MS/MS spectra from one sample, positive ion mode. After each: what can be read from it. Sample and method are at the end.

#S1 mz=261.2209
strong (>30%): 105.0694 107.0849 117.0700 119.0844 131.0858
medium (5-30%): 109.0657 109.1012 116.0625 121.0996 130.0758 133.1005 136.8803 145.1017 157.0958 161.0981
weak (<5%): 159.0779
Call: Composition C18H29O+; not identified further. Elutes at 11.4 min.
Peak formulas, by exact mass: 105.0694 C8H9+; 107.0849 C8H11+; 109.1012 C8H13+; 117.0700 C9H9+; 119.0844 C9H11+; 131.0858 C10H11+

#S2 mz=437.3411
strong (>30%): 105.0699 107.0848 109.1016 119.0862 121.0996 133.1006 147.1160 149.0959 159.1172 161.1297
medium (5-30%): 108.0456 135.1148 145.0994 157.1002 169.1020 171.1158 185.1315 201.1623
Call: Composition C30H45O2+; not identified further. Elutes at 11.9 min.
Peak formulas, by exact mass: 105.0699 C8H9+; 107.0848 C8H11+; 109.1016 C8H13+; 147.1160 C11H15+; 149.0959 C10H13O+; 157.1002 C12H13+; 171.1158 C13H15+; 185.1315 C14H17+; 201.1623 C15H21+

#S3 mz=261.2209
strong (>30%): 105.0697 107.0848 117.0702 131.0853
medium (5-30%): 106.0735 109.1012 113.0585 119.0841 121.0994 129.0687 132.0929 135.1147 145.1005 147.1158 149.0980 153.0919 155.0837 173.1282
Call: Composition C18H29O+; not identified further. Elutes at 11.3 min.
Peak formulas, by exact mass: 105.0697 C8H9+; 107.0848 C8H11+; 109.1012 C8H13+; 117.0702 C9H9+; 119.0841 C9H11+; 129.0687 C10H9+; 131.0853 C10H11+; 145.1005 C11H13+; 147.1158 C11H15+

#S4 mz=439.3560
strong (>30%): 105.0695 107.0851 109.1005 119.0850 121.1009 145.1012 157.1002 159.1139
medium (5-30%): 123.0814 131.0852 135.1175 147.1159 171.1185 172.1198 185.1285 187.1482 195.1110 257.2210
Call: Composition C30H47O2+; not identified further. Elutes at 11.2 min.
Peak formulas, by exact mass: 105.0695 C8H9+; 107.0851 C8H11+; 109.1005 C8H13+; 119.0850 C9H11+; 131.0852 C10H11+; 145.1012 C11H13+; 147.1159 C11H15+; 157.1002 C12H13+; 187.1482 C14H19+

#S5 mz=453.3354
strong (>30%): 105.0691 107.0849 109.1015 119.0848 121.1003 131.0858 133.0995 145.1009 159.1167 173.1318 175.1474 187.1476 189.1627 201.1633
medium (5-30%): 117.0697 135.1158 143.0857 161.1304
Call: Composition C30H45O3+; not identified further. Elutes at 11.2 min.
Peak formulas, by exact mass: 105.0691 C8H9+; 107.0849 C8H11+; 109.1015 C8H13+; 117.0697 C9H9+; 119.0848 C9H11+; 131.0858 C10H11+; 135.1158 C10H15+; 143.0857 C11H11+; 145.1009 C11H13+; 159.1167 C12H15+; 173.1318 C13H17+; 175.1474 C13H19+; 187.1476 C14H19+; 189.1627 C14H21+; 201.1633 C15H21+

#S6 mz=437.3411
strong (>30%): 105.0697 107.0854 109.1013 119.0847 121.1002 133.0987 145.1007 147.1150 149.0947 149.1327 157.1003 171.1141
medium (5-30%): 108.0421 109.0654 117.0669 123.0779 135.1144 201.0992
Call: Composition C30H45O2+; not identified further. Elutes at 11.6 min.
Peak formulas, by exact mass: 105.0697 C8H9+; 107.0854 C8H11+; 109.1013 C8H13+; 119.0847 C9H11+; 145.1007 C11H13+; 149.0947 C10H13O+; 149.1327 C11H17+; 157.1003 C12H13+

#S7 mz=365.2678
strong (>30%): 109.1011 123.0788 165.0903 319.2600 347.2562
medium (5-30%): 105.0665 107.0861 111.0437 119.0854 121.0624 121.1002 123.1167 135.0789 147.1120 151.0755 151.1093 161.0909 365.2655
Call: Composition C22H37O4+; not identified further. Elutes at 11.8 min.
Structure candidates for C22H36O4 [M+H]+, most likely first: CCCCC(C)(O)CC=CC1C=CC(=O)C1CCCCCCC(=O)OC 19%; CCCCC(C)(O)CC=CC1=C(CCCCCCC(=O)OC)C(=O)CC1 7%; other 74%
Peak formulas, by exact mass: 109.1011 C8H13+; 111.0437 C6H7O2+; 119.0854 C9H11+; 123.1167 C9H15+; 135.0789 C9H11O+; 151.0755 C9H11O2+; 165.0903 C10H13O2+; 347.2562 C22H35O3+ (H2O lost); 365.2655 C22H37O4+ precursor

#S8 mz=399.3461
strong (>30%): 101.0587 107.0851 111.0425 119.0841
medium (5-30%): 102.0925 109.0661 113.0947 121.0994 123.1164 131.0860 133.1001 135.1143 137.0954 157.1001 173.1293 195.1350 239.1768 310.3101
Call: Composition C24H47O4+; not identified further. Likely class: Fatty Acyls. Elutes at 12.3 min.
Peak formulas, by exact mass: 101.0587 C5H9O2+; 107.0851 C8H11+; 113.0947 C7H13O+; 119.0841 C9H11+; 123.1164 C9H15+; 137.0954 C9H13O+; 157.1001 C12H13+

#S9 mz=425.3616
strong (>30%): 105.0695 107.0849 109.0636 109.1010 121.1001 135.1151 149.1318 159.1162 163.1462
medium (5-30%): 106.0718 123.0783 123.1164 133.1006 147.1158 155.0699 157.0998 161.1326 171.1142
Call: Ion C26H49O4+, likely [M+H]+ of C26H48O4; structure open. Elutes at 11.7 min.
Peak formulas, by exact mass: 105.0695 C8H9+; 107.0849 C8H11+; 109.0636 C7H9O+; 109.1010 C8H13+; 123.1164 C9H15+; 147.1158 C11H15+; 149.1318 C11H17+; 155.0699 C8H11O3+; 157.0998 C12H13+; 159.1162 C12H15+; 161.1326 C12H17+

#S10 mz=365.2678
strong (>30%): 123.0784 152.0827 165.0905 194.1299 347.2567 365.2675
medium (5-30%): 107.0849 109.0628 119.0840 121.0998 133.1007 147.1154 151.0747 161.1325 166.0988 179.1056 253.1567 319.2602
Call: Ion C22H37O4+, likely [M+H]+ of C22H36O4; structure open. Elutes at 11.6 min.
Peak formulas, by exact mass: 107.0849 C8H11+; 119.0840 C9H11+; 147.1154 C11H15+; 151.0747 C9H11O2+; 152.0827 C9H12O2+•; 161.1325 C12H17+; 165.0905 C10H13O2+; 166.0988 C10H14O2+•; 179.1056 C11H15O2+; 194.1299 C12H18O2+•; 347.2567 C22H35O3+ (H2O lost); 365.2675 C22H37O4+ precursor

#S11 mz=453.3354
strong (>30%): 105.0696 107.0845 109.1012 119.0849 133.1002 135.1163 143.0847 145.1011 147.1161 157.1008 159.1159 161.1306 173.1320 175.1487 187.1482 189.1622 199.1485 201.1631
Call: Composition C30H45O3+; not identified further. Elutes at 12.1 min.
Peak formulas, by exact mass: 105.0696 C8H9+; 107.0845 C8H11+; 109.1012 C8H13+; 119.0849 C9H11+; 135.1163 C10H15+; 143.0847 C11H11+; 145.1011 C11H13+; 147.1161 C11H15+; 157.1008 C12H13+; 159.1159 C12H15+; 173.1320 C13H17+; 187.1482 C14H19+; 189.1622 C14H21+; 201.1631 C15H21+

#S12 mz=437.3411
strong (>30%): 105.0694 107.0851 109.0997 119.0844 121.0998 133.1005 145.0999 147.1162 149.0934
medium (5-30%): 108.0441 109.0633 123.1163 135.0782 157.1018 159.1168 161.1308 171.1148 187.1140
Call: Composition C30H45O2+; not identified further. Elutes at 11.5 min.
Peak formulas, by exact mass: 105.0694 C8H9+; 107.0851 C8H11+; 109.0633 C7H9O+; 109.0997 C8H13+; 119.0844 C9H11+; 123.1163 C9H15+; 145.0999 C11H13+; 147.1162 C11H15+; 159.1168 C12H15+; 161.1308 C12H17+

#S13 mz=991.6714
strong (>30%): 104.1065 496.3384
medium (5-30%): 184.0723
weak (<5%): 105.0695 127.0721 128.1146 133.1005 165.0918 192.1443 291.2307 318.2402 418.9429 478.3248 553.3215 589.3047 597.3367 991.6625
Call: Composition C48H101N2O14P2+; not identified further. Likely class: Glycerophospholipids. Elutes at 11.9 min.
Peak formulas, by exact mass: 104.1065 C5H14NO+; 184.0723 C5H15NO4P+; 991.6625 C48H101N2O14P2+ precursor

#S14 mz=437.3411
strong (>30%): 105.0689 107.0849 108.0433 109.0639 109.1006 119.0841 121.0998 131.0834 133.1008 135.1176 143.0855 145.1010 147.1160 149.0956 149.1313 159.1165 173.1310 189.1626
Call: Composition C30H45O2+; not identified further. Elutes at 11.5 min.
Peak formulas, by exact mass: 105.0689 C8H9+; 107.0849 C8H11+; 109.0639 C7H9O+; 109.1006 C8H13+; 119.0841 C9H11+; 143.0855 C11H11+; 145.1010 C11H13+; 147.1160 C11H15+; 149.0956 C10H13O+; 149.1313 C11H17+; 159.1165 C12H15+; 173.1310 C13H17+; 189.1626 C14H21+

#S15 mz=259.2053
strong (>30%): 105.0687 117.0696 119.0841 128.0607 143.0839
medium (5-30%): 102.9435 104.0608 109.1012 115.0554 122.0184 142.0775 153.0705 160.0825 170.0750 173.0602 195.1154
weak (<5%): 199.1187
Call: Composition C18H27O+; not identified further. Elutes at 11.8 min.
Peak formulas, by exact mass: 104.0608 C8H8+•; 105.0687 C8H9+; 109.1012 C8H13+; 117.0696 C9H9+; 119.0841 C9H11+; 128.0607 C10H8+•; 142.0775 C11H10+•; 143.0839 C11H11+

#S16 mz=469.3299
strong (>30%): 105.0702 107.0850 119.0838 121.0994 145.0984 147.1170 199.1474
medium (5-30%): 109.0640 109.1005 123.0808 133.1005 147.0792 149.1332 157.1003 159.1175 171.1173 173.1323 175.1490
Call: Composition C30H45O4+; not identified further. Elutes at 11.7 min.
Peak formulas, by exact mass: 105.0702 C8H9+; 107.0850 C8H11+; 109.0640 C7H9O+; 109.1005 C8H13+; 123.0808 C8H11O+; 147.0792 C10H11O+; 147.1170 C11H15+; 157.1003 C12H13+; 173.1323 C13H17+; 199.1474 C15H19+

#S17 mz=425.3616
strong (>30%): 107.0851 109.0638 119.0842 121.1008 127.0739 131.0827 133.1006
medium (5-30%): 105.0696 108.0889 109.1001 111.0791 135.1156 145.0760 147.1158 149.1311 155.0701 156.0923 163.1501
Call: Ion C26H49O4+, likely [M+H]+ of C26H48O4; structure open. Elutes at 12.2 min.
Peak formulas, by exact mass: 105.0696 C8H9+; 107.0851 C8H11+; 109.0638 C7H9O+; 109.1001 C8H13+; 111.0791 C7H11O+; 119.0842 C9H11+; 127.0739 C7H11O2+; 135.1156 C10H15+; 147.1158 C11H15+; 149.1311 C11H17+; 155.0701 C8H11O3+; 156.0923 C12H12+•

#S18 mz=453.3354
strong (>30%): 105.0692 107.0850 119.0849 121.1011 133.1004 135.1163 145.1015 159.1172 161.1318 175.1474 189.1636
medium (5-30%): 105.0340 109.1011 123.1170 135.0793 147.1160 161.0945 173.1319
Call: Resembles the [M+H]+ spectrum of Orbifomitellic acid (CC(C)=CCCC(C)C1CCC2(C)C3=C(CCC12C)C1(C)CCC(O)C(C)(C(=O)O)C1CC3=O, m/z 471.3469); the precursor differs by -H2O. That gives C30H45O3+. The link is tentative. Elutes at 10.9 min.
Peak formulas, by exact mass: 105.0692 C8H9+; 107.0850 C8H11+; 109.1011 C8H13+; 119.0849 C9H11+; 123.1170 C9H15+; 135.0793 C9H11O+; 135.1163 C10H15+; 147.1160 C11H15+; 161.0945 C11H13O+; 161.1318 C12H17+; 173.1319 C13H17+; 175.1474 C13H19+

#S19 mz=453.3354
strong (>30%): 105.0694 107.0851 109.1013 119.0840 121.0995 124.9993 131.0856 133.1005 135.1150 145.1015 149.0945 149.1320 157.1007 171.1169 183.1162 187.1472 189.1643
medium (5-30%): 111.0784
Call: Composition C30H45O3+; not identified further. Elutes at 11.1 min.
Peak formulas, by exact mass: 105.0694 C8H9+; 107.0851 C8H11+; 109.1013 C8H13+; 119.0840 C9H11+; 131.0856 C10H11+; 149.0945 C10H13O+; 149.1320 C11H17+; 157.1007 C12H13+; 171.1169 C13H15+; 183.1162 C14H15+; 187.1472 C14H19+

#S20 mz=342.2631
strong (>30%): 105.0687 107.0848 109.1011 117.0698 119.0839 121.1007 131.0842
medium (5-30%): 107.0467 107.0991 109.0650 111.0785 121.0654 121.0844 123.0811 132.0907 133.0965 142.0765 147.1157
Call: Composition C19H36NO4+; not identified further. Elutes at 11.3 min.
Peak formulas, by exact mass: 105.0687 C8H9+; 107.0848 C8H11+; 109.0650 C7H9O+; 109.1011 C8H13+; 117.0698 C9H9+; 121.0844 C5H13O3+; 131.0842 C10H11+; 142.0765 C11H10+•; 147.1157 C11H15+

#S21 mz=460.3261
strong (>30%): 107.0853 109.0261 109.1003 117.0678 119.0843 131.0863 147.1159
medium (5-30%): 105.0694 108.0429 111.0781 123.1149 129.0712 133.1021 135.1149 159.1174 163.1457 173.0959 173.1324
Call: Composition C24H46NO7+; not identified further. Elutes at 12.3 min.
Peak formulas, by exact mass: 105.0694 C8H9+; 107.0853 C8H11+; 109.1003 C8H13+; 119.0843 C9H11+; 147.1159 C11H15+; 173.0959 C12H13O+; 173.1324 C13H17+

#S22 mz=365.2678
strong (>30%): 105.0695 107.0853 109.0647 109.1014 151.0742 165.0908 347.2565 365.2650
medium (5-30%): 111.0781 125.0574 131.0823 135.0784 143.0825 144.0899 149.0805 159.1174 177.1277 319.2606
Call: Composition C22H37O4+; not identified further. Elutes at 11.6 min.
Structure candidates, most likely first: misoprostol, CCCCC(C)(O)CC=CC1C(O)CC(=O)C1CCCCCCC(=O)OC as [M+H-H2O]+ 24%; CCCCC(C)(O)CC=CC1C=CC(=O)C1CCCCCCC(=O)OC as [M+H]+ 14%; CCCCC(C)(O)CC=CC1=C(CCCCCCC(=O)OC)C(=O)CC1 as [M+H]+ 11%; other 51%
Peak formulas, by exact mass: 105.0695 C8H9+; 107.0853 C8H11+; 109.0647 C7H9O+; 109.1014 C8H13+; 149.0805 C6H13O4+; 151.0742 C9H11O2+; 165.0908 C10H13O2+; 319.2606 C21H35O2+ (CH2O2 lost); 347.2565 C22H35O3+ (H2O lost); 365.2650 C22H37O4+ precursor

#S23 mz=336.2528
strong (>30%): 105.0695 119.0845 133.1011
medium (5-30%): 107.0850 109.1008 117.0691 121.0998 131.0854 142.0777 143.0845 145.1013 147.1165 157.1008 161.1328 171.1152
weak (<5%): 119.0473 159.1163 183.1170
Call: Composition C20H34NO3+; not identified further. Elutes at 11.2 min.
Peak formulas, by exact mass: 105.0695 C8H9+; 107.0850 C8H11+; 109.1008 C8H13+; 117.0691 C9H9+; 119.0845 C9H11+; 131.0854 C10H11+; 143.0845 C11H11+; 145.1013 C11H13+; 147.1165 C11H15+; 157.1008 C12H13+; 171.1152 C13H15+

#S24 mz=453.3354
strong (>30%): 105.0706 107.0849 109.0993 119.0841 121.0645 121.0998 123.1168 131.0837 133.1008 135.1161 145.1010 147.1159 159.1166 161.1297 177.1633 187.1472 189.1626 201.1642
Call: Composition C30H45O3+; not identified further. Elutes at 11.0 min.
Peak formulas, by exact mass: 107.0849 C8H11+; 119.0841 C9H11+; 121.0645 C8H9O+; 123.1168 C9H15+; 135.1161 C10H15+; 145.1010 C11H13+; 147.1159 C11H15+; 159.1166 C12H15+; 177.1633 C13H21+; 187.1472 C14H19+; 189.1626 C14H21+

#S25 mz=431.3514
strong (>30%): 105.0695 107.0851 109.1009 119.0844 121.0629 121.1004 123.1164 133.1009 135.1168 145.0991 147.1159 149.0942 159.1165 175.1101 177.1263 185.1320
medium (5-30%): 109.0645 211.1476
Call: Ion C28H47O3+, likely [M+H]+ of C28H46O3; structure open. Likely class: Steroids and steroid derivatives. Elutes at 12.3 min.
Structure candidates for C28H46O3 [M+H]+, most likely first: 1alpha,25-Dihydroxy-2Z-ethylidene-19-norvitamin D3, CC=C1C(O)CC(=CC=C2CCCC3(C)C2CCC3C(C)CCCC(C)(C)O)CC1O 8%; C=C1C(=CC=C2CCCC3(C)C2CCC3C(C)CCCCC(C)(C)O)CC(O)CC1O 6%; other 86%
Peak formulas, by exact mass: 105.0695 C8H9+; 107.0851 C8H11+; 109.0645 C7H9O+; 109.1009 C8H13+; 119.0844 C9H11+; 123.1164 C9H15+; 135.1168 C10H15+; 147.1159 C11H15+; 159.1165 C12H15+; 175.1101 C12H15O+; 177.1263 C12H17O+; 185.1320 C14H17+; 211.1476 C16H19+

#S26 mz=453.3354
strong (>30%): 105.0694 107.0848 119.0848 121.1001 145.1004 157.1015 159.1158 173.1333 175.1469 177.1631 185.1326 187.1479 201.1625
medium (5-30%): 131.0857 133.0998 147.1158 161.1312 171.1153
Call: Composition C30H45O3+; not identified further. Elutes at 11.3 min.
Peak formulas, by exact mass: 105.0694 C8H9+; 107.0848 C8H11+; 119.0848 C9H11+; 131.0857 C10H11+; 145.1004 C11H13+; 147.1158 C11H15+; 159.1158 C12H15+; 161.1312 C12H17+; 171.1153 C13H15+; 175.1469 C13H19+; 177.1631 C13H21+; 187.1479 C14H19+; 201.1625 C15H21+

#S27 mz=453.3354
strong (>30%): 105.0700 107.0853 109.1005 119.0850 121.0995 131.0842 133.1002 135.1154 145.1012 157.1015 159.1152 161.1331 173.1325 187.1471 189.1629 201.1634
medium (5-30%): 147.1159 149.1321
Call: Composition C30H45O3+; not identified further. Elutes at 11.3 min.
Peak formulas, by exact mass: 105.0700 C8H9+; 107.0853 C8H11+; 109.1005 C8H13+; 119.0850 C9H11+; 131.0842 C10H11+; 135.1154 C10H15+; 145.1012 C11H13+; 147.1159 C11H15+; 149.1321 C11H17+; 159.1152 C12H15+; 173.1325 C13H17+; 187.1471 C14H19+; 189.1629 C14H21+; 201.1634 C15H21+

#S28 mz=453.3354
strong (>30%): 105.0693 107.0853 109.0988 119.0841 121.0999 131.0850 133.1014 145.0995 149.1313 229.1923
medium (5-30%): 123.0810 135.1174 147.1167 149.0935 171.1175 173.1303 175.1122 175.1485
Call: Composition C30H45O3+; not identified further. Another ion of the same compound would help confirm this. Elutes at 11.5 min.
Peak formulas, by exact mass: 105.0693 C8H9+; 107.0853 C8H11+; 119.0841 C9H11+; 131.0850 C10H11+; 145.0995 C11H13+; 147.1167 C11H15+; 149.1313 C11H17+

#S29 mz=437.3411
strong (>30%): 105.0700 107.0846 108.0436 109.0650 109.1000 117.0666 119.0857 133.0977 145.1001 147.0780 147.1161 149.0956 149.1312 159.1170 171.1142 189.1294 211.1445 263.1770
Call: Composition C30H45O2+; not identified further. Elutes at 12.3 min.
Peak formulas, by exact mass: 105.0700 C8H9+; 107.0846 C8H11+; 109.0650 C7H9O+; 109.1000 C8H13+; 119.0857 C9H11+; 145.1001 C11H13+; 147.1161 C11H15+; 149.0956 C10H13O+; 149.1312 C11H17+; 159.1170 C12H15+

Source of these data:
Sample origin: Oldenlandia diffusa
Instrument: 6545 Q-TOF LC/MS
Preparation in this study: 50% ethanol extract; LC-Q-TOF (Agilent 6545), positive ion mode, data-dependent acquisition.
This injection: material: herbal medicine (traditional Chinese medicine) extract; extract: 50% ethanol
Data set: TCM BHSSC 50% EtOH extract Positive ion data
